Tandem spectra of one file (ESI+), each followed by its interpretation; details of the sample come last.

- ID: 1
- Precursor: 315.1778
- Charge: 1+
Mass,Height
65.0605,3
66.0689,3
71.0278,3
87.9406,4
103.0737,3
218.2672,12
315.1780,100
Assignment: No annotation. Observed at 1924 s.

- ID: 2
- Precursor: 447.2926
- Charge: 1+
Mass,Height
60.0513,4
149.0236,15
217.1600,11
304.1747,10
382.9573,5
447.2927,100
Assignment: Unassigned. Observed at 1932 s.

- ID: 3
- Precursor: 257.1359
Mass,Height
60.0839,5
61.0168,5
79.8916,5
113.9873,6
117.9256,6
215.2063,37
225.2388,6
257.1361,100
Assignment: Unknown. Observed at 1935 s.

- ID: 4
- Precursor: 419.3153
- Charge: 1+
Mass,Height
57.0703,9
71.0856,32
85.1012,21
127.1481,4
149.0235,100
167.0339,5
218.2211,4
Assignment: Level 4: C26H43O4+. Observed at 1937 s.
Peaks: 57.0703 C4H9+ | 71.0856 C5H11+ | 85.1012 C6H13+ | 127.1481 C9H19+ | 149.0235 C8H5O3+ | 167.0339 C8H7O4+

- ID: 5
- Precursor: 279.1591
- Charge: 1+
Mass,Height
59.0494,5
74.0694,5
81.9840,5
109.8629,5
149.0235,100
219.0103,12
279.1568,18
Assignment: Likely formula C16H22O4 ([M+H]+, ion C16H23O4+). Observed at 1943 s.
Peaks: 59.0494 C3H7O+ | 149.0235 C8H5O3+ (C8H18O lost) | 279.1568 C16H23O4+ (precursor)
Structure candidates for C16H22O4 [M+H]+, most likely first: Dibutyl phthalate, CCCCOC(=O)c1ccccc1C(=O)OCCCC, p=15% | Octyl hydrogen phthalate, CCCCCCCCOC(=O)c1ccccc1C(=O)O, p=6% | Diisobutyl phthalate, CC(C)COC(=O)c1ccccc1C(=O)OCC(C)C, p=5% | other, p=74%

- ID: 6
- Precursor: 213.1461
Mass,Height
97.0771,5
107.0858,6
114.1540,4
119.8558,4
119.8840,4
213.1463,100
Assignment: No confident match or formula. Observed at 1951 s.

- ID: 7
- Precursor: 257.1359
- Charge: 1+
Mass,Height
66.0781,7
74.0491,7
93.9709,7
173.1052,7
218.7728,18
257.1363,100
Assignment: No annotation. Observed at 1955 s.

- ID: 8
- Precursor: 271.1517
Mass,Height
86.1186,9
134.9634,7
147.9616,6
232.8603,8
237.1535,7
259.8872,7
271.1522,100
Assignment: Unassigned. Observed at 1958 s.

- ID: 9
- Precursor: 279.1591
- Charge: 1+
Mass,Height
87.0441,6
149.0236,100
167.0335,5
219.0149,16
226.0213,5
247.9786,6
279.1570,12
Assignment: Likely formula C16H22O4 ([M+H]+, ion C16H23O4+). Observed at 1965 s.
Peaks: 87.0441 C4H7O2+ (C12H16O2 lost) | 149.0236 C8H5O3+ (C8H18O lost) | 167.0335 C8H7O4+ (C8H16 lost) | 279.1570 C16H23O4+ (precursor)
Structure candidates for C16H22O4 [M+H]+, most likely first: Dibutyl phthalate, CCCCOC(=O)c1ccccc1C(=O)OCCCC, p=26% | Diisobutyl phthalate, CC(C)COC(=O)c1ccccc1C(=O)OCC(C)C, p=7% | Octyl hydrogen phthalate, CCCCCCCCOC(=O)c1ccccc1C(=O)O, p=5% | other, p=62%

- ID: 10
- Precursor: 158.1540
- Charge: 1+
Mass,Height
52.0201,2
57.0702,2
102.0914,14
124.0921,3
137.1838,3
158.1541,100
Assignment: Likely formula C9H19NO ([M+H]+, ion C9H20NO+). Observed at 1974 s.
Peaks: 57.0702 C4H9+ (C5H11NO lost) | 102.0914 C5H12NO+ (C4H8 lost) | 158.1541 C9H20NO+ (precursor)
Structure candidates for C9H19NO [M+H]+, most likely first: N,N-dibutylformamide, CCCCN(C=O)CCCC, p=18% | N-tert-butyl-2,2-dimethylpropanamide, CC(C)(C)NC(=O)C(C)(C)C, p=4% | other, p=78%

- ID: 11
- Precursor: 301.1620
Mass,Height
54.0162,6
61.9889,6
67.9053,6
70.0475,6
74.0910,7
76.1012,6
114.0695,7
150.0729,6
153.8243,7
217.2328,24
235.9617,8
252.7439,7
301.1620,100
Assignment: No confident match or formula. Observed at 1985 s.

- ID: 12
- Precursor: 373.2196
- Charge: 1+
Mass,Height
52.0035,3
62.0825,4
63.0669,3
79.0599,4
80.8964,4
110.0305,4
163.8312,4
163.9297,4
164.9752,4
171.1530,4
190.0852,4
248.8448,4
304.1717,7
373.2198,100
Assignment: No confident match or formula. Observed at 1991 s.

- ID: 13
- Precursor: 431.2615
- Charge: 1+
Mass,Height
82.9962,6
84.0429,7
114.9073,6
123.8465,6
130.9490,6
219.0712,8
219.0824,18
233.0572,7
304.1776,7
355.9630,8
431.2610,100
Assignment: Unknown. Observed at 1994 s.

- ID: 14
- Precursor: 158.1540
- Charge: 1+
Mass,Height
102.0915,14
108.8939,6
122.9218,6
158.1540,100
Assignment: Likely formula C9H19NO ([M+H]+, ion C9H20NO+). Observed at 1995 s.
Peaks: 102.0915 C5H12NO+ (C4H8 lost) | 158.1540 C9H20NO+ (precursor)

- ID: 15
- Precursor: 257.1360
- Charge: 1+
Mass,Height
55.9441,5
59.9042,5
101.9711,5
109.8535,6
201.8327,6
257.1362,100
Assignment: Unassigned. Observed at 1998 s.

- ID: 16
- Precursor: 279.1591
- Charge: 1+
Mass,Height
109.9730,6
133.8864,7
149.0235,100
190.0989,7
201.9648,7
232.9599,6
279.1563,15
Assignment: Likely formula C16H22O4 ([M+H]+, ion C16H23O4+). Observed at 2008 s.
Peaks: 149.0235 C8H5O3+ (C8H18O lost) | 279.1563 C16H23O4+ (precursor)
Structure candidates for C16H22O4 [M+H]+, most likely first: Dibutyl phthalate, CCCCOC(=O)c1ccccc1C(=O)OCCCC, p=14% | Octyl hydrogen phthalate, CCCCCCCCOC(=O)c1ccccc1C(=O)O, p=6% | Diisobutyl phthalate, CC(C)COC(=O)c1ccccc1C(=O)OCC(C)C, p=5% | other, p=75%

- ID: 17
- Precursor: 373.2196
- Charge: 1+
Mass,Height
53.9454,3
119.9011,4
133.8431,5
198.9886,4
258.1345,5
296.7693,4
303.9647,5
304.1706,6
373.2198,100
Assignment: Unassigned. Observed at 2013 s.

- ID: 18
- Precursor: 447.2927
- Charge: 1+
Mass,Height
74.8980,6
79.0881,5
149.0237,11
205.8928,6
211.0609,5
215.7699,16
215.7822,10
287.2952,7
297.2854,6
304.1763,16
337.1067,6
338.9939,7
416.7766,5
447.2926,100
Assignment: Unassigned. Observed at 2037 s.

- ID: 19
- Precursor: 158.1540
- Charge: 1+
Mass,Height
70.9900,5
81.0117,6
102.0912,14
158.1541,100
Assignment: Likely formula C9H19NO ([M+H]+, ion C9H20NO+). Observed at 2042 s.
Peaks: 102.0912 C5H12NO+ (C4H8 lost) | 158.1541 C9H20NO+ (precursor)

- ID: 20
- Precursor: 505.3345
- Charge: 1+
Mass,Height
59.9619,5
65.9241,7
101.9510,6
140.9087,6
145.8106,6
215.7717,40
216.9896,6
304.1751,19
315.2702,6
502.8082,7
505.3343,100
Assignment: Unknown. Observed at 2059 s.

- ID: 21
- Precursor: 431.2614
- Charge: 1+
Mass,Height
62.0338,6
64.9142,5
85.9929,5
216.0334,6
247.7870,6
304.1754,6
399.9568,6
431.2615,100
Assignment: No annotation. Observed at 2059 s.

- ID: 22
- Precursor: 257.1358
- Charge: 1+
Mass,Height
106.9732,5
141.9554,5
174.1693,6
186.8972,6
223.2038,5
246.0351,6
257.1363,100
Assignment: Unknown. Observed at 2063 s.

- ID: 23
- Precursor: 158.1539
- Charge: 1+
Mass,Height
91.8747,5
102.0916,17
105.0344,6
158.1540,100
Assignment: Likely formula C9H19NO ([M+H]+, ion C9H20NO+). Observed at 2063 s.
Peaks: 102.0916 C5H12NO+ (C4H8 lost) | 158.1540 C9H20NO+ (precursor)

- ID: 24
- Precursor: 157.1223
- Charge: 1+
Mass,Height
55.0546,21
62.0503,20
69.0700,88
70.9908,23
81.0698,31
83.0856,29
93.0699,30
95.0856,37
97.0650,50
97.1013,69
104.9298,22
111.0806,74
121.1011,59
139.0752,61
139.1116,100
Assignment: Likely formula C9H16O2 ([M+H]+, ion C9H17O2+). Class: Lactones. Observed at 2069 s.
Peaks: 55.0546 C4H7+ (C5H10O2 lost) | 69.0700 C5H9+ (C4H8O2 lost) | 81.0698 C6H9+ (C3H8O2 lost) | 83.0856 C6H11+ (C3H6O2 lost) | 93.0699 C7H9+ (C2H8O2 lost) | 95.0856 C7H11+ (C2H6O2 lost) | 97.0650 C6H9O+ (C3H8O lost) | 97.1013 C7H13+ (C2H4O2 lost) | 111.0806 C7H11O+ (C2H6O lost) | 121.1011 C9H13+ (2 H2O lost) | 139.1116 C9H15O+ (H2O lost)
Structure candidates for C9H16O2 [M+H]+, most likely first: Hept-trans-2-en-1-yl acetate, CCCCC=CCOC(C)=O, p=25% | Allyl hexanoate, C=CCOC(=O)CCCCC, p=8% | hex-2-en-1-yl propanoate, CCCC=CCOC(=O)CC, p=5% | Delta-nonalactone, CCCCC1CCCC(=O)O1, p=4% | other, p=58%

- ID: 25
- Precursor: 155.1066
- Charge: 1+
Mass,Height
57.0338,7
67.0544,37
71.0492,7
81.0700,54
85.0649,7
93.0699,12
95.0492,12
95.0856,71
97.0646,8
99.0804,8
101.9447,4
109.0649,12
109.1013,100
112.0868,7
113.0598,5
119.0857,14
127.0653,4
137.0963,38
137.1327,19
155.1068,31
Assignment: Likely formula C9H14O2 ([M+H]+, ion C9H15O2+). Observed at 2074 s.
Peaks: 57.0338 C3H5O+ (C6H10O lost) | 67.0544 C5H7+ (C4H8O2 lost) | 71.0492 C4H7O+ (C5H8O lost) | 81.0700 C6H9+ (C3H6O2 lost) | 85.0649 C5H9O+ (C4H6O lost) | 93.0699 C7H9+ (C2H6O2 lost) | 95.0492 C6H7O+ (C3H8O lost) | 95.0856 C7H11+ (C2H4O2 lost) | 97.0646 C6H9O+ (C3H6O lost) | 99.0804 C6H11O+ (C3H4O lost) | 109.0649 C7H9O+ (C2H6O lost) | 109.1013 C8H13+ (CH2O2 lost) | 113.0598 C6H9O2+ (C3H6 lost) | 119.0857 C9H11+ (2 H2O lost) | 137.0963 C9H13O+ (H2O lost) | 155.1068 C9H15O2+ (precursor)
Structure candidates for C9H14O2 [M+H]+, most likely first: 5-pent-1-enyloxolan-2-one, CCCC=CC1CCC(=O)O1, p=10% | other, p=90%

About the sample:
Listed for the study as a whole: Synechococcus, environmental samples
Acquired on: Q Exactive HF
Preparation in this study: Extracts analysed by reversed-phase LC-MS/MS on a Q Exactive HF in positive mode; triplicate injections.
Run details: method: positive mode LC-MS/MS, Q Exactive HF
Study: DOM Interlab-LCMS 2021 - Lab24
Keywords: InterLab Study, DOM
